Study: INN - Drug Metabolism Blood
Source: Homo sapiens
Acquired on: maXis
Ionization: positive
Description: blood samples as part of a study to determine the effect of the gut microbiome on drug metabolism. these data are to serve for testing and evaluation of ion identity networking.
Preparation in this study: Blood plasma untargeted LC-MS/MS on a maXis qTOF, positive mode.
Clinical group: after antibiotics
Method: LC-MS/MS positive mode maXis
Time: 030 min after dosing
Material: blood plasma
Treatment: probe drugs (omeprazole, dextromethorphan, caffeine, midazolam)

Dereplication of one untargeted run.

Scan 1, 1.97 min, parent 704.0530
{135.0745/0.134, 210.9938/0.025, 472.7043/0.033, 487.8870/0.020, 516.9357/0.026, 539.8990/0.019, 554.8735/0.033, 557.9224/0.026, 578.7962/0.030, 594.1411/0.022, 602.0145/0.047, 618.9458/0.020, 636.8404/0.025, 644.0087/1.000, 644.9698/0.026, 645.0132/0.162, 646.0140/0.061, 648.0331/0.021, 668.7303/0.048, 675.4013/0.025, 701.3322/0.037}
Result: Formula only (level 4): C18H20F3N3O23, [M+H]+.
Fragment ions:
  644.0087 = C15H16F2N3O23+ loss of C3H5F
  135.0745 = C5H9F2N2+

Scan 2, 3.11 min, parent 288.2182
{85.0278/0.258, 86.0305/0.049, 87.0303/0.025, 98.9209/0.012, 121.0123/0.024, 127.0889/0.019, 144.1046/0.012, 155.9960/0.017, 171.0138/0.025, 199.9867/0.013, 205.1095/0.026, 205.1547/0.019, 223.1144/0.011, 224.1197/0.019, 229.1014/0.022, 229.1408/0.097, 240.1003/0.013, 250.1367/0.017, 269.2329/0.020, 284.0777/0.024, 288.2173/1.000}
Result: Ion formula C15H30NO4+; adduct and structure open. Likely class: Fatty Acyls.
Fragment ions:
  288.2173 = precursor
  229.1408 = C12H21O4+ loss of C3H9N
  85.0278 = C4H5O2+

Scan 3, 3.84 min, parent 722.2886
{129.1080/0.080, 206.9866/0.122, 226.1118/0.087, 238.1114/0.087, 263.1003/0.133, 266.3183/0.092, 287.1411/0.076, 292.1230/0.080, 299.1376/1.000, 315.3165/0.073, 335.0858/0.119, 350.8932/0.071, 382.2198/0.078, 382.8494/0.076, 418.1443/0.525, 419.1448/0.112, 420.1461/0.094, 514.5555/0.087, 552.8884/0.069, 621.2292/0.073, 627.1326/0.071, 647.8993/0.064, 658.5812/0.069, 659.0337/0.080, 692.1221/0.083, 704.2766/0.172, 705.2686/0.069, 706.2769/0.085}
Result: Ion C35H43F3N3O10+; neutral C35H42F3N3O10, RDBE 15; structure open.
Fragment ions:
  705.2686 = C35H40F3N2O10+ loss of NH3
  704.2766 = C35H41F3N3O9+ loss of H2O
  129.1080 = C8H14F+

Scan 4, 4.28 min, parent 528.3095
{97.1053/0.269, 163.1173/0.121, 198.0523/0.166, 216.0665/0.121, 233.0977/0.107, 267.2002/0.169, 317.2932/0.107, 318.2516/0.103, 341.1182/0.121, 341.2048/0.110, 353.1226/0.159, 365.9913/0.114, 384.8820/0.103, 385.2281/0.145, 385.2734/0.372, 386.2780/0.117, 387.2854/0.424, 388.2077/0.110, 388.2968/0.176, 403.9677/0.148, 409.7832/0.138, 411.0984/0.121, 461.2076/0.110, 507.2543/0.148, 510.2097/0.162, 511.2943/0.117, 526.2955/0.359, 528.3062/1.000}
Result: Lipid: LPE 22:5 (C27H46NO7P, [M+H]+).
Fragment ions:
  528.3062 = precursor
  388.2968 = C21H43NO3P+ loss of C6H4O4
  387.2854 = C25H39O3+ loss of C2H8NO4P
  341.2048 = C15H34O6P+ loss of C12H13NO
  341.1182 = C16H22O6P+ loss of C11H25NO
  233.0977 = C17H13O+
  216.0665 = C12H10NO3+
  198.0523 = C5H13NO5P+

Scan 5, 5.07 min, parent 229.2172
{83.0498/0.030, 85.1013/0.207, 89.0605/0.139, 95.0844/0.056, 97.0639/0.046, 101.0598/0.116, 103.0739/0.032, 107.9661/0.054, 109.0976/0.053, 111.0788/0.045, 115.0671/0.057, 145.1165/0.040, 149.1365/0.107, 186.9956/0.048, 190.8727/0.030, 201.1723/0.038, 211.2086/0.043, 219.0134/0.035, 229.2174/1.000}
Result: Ion C14H29O2+, likely [M+H]+ of C14H28O2; structure open. Likely class: Fatty Acyls.
Fragment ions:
  229.2174 = precursor
  111.0788 = C7H11O+ loss of C7H18O
  103.0739 = C5H11O2+ loss of C9H18
  101.0598 = C5H9O2+ loss of C9H20
  97.0639 = C6H9O+ loss of C8H20O
  95.0844 = C7H11+ loss of C7H18O2
  85.1013 = C6H13+ loss of C8H16O2
  83.0498 = C5H7O+ loss of C9H22O
Structure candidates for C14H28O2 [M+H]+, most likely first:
  Myristic acid, CCCCCCCCCCCCCC(=O)O (0.05)
  Ethyl dodecanoate, CCCCCCCCCCCC(=O)OCC (0.04)
  something else (0.91)
